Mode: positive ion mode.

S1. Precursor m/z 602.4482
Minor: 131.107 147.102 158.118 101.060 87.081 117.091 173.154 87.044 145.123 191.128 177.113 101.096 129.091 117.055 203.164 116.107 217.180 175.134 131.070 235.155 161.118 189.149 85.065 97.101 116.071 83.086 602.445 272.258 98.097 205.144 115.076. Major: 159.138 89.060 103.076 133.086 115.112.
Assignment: Likely formula C29H60O11 ([M+NH4]+, ion C29H64NO11+). Estimated probability 0.93. Retention 9.3 min.

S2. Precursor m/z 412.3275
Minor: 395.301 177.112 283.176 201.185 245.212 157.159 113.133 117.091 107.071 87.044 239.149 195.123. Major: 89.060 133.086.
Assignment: Likely formula C20H42O7 ([M+NH4]+, ion C20H46NO7+). Likely class: Organooxygen compounds. Estimated probability 1.00. Retention 9.6 min.
Candidates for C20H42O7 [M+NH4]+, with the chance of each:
  CCCCCCCCOCCOCCOCCOCCOCCOCCO 0.38
  CCCCC(CC)COCCOCCOCCOCCOCCOCCO 0.04
  not listed 0.58

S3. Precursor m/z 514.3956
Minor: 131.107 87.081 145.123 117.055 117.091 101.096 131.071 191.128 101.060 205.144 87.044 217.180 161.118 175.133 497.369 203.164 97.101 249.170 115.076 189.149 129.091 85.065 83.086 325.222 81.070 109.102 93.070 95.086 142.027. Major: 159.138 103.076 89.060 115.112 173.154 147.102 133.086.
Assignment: Fragments: 159.138 C9H19O2+, 103.076 C5H11O2+. Likely formula C25H52O9 ([M+NH4]+, ion C25H56NO9+). Estimated probability 0.94. Retention 9.4 min.

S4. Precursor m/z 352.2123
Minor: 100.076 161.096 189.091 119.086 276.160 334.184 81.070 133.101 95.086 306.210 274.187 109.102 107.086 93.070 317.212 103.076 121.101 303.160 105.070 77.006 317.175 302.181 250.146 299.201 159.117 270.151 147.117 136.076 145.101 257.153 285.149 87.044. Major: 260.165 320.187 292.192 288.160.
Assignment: Likely formula C19H29NO5 ([M+H]+, ion C19H30NO5+). Estimated probability 0.84. Retention 9.5 min.

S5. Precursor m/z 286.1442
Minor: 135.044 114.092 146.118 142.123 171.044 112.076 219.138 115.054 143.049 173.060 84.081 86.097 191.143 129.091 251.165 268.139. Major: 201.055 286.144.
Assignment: [M+H]+ of C17H19NO3. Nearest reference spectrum Piperine, C1CCN(C(=O)C=CC=Cc2ccc3c(c2)OCO3)CC1; the fit is partial, so an isomer is as likely. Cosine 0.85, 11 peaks. Retention 9.5 min.

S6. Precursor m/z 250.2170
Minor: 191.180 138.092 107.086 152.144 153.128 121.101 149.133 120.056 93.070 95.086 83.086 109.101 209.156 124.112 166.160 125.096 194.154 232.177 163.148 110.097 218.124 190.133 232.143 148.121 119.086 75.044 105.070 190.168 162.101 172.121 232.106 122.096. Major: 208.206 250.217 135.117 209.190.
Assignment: Assigned ions: 209.190 C14H25O+, 208.206 C14H26N+, 135.117 C10H15+. The ion is C16H28NO+. Estimated probability 0.99. Retention 9.4 min.

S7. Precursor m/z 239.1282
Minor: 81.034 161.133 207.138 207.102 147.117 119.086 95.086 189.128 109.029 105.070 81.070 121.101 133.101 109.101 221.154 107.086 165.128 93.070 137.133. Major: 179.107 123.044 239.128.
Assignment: Fragments: 179.107 C11H15O2+, 123.044 C7H7O2+. Likely formula C13H18O4 ([M+H]+, ion C13H19O4+). Estimated probability 0.98. Retention 9.4 min.

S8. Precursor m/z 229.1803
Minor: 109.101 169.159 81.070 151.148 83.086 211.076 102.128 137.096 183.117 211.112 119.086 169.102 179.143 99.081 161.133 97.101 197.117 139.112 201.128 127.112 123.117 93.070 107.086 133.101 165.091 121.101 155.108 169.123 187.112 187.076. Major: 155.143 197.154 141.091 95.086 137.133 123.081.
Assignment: Fragment formulas: 197.154 C12H21O2+, 155.143 C10H19O+, 141.091 C8H13O2+, 137.133 C10H17+, 123.081 C8H11O+, 95.086 C7H11+. Likely formula C13H24O3 ([M+H]+, ion C13H25O3+). Estimated probability 0.97. Retention 9.6 min.

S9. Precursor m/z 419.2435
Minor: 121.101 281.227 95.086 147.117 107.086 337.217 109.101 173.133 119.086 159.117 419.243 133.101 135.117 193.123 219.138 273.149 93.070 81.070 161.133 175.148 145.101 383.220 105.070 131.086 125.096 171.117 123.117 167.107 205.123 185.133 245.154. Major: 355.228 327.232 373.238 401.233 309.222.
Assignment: The ion is C24H35O6+. Estimated probability 1.00. Retention 9.5 min.

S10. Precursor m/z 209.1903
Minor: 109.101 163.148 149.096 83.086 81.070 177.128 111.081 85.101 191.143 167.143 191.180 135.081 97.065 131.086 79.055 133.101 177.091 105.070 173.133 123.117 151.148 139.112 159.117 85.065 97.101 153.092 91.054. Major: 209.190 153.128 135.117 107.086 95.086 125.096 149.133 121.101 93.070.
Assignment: The ion is C14H25O+. Estimated probability 1.00. Retention 9.5 min.

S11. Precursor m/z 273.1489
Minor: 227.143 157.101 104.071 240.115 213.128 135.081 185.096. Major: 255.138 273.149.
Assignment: The ion is C17H21O3+. Estimated probability 1.00. Retention 9.4 min.

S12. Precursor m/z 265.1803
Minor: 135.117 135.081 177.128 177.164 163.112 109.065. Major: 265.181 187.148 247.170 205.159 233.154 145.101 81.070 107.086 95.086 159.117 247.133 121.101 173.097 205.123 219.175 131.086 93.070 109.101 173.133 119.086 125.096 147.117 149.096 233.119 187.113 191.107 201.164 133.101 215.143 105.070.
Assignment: Fragment formulas: 247.170 C16H23O2+, 233.154 C15H21O2+, 205.159 C14H21O+, 187.148 C14H19+. Likely formula C16H24O3 ([M+H]+, ion C16H25O3+). Estimated probability 0.85. Retention 9.5 min.

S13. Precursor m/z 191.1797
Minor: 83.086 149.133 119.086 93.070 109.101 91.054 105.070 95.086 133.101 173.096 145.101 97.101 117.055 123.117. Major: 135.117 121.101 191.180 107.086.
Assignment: Fragments: 135.117 C10H15+, 121.101 C9H13+. The ion is C14H23+. Estimated probability 1.00. Retention 9.4 min.

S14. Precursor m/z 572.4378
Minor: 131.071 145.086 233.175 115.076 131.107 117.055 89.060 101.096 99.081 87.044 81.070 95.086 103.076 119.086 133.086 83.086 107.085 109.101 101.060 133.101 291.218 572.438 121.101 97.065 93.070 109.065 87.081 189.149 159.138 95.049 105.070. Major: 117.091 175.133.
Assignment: Likely formula C28H58O10 ([M+NH4]+, ion C28H62NO10+). Estimated probability 0.98. Retention 9.5 min.
Candidates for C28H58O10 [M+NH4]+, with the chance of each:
  COCC(C)OCC(C)OCC(C)OCC(C)OCC(C)OCC(C)OCC(C)OCC(C)OCC(C)O 0.22
  COC(C)COC(C)COC(C)COC(C)COC(C)COC(C)COC(C)COC(C)COC(C)CO 0.12
  not listed 0.66

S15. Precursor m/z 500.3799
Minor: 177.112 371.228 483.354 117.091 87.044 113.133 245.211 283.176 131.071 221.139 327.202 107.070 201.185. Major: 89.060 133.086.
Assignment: Likely formula C24H50O9 ([M+NH4]+, ion C24H54NO9+). Estimated probability 1.00. Retention 9.6 min.
Candidates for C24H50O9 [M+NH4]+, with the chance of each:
  CCCCCCCCOCCOCCOCCOCCOCCOCCOCCOCCO 0.47
  CCCCC(CC)COCCOCCOCCOCCOCCOCCOCCOCCO 0.05
  not listed 0.48

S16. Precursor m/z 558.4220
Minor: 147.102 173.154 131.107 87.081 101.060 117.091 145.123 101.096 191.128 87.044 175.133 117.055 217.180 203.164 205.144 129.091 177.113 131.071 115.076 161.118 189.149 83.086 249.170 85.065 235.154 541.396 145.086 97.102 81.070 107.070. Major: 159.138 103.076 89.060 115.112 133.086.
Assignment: Assigned ions: 173.154 C10H21O2+, 159.138 C9H19O2+, 147.102 C7H15O3+, 115.112 C7H15O+, 103.076 C5H11O2+, 89.060 C4H9O2+. Likely formula C27H56O10 ([M+NH4]+, ion C27H60NO10+). Estimated probability 0.93. Retention 9.4 min.
Candidates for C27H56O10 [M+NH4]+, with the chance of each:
  CCCCCOCCOCCOCCOCCOCCOCCOCCOCCOCCOCCCC 0.11
  not listed 0.89

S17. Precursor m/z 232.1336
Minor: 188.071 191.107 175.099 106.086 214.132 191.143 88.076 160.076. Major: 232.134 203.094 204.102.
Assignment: The precursor loses C2H4 (ethylene) to 204.102. Putatively 7-Diethylamino-4-methylcoumarin (C14H17NO2, [M+H]+): CCN(CC)c1ccc2c(C)cc(=O)oc2c1. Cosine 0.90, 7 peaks. Retention 9.5 min.

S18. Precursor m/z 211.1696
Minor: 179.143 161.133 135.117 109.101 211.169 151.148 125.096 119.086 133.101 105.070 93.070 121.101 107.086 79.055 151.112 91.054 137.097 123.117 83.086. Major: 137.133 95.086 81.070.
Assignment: Main product ions: 179.143 C12H19O+, 137.133 C10H17+, 95.086 C7H11+, 81.070 C6H9+. The ion is C13H23O2+. Estimated probability 0.99. Retention 9.3 min.

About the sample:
Source given for the study: environmental samples
Acquired on: Q Exactive
Study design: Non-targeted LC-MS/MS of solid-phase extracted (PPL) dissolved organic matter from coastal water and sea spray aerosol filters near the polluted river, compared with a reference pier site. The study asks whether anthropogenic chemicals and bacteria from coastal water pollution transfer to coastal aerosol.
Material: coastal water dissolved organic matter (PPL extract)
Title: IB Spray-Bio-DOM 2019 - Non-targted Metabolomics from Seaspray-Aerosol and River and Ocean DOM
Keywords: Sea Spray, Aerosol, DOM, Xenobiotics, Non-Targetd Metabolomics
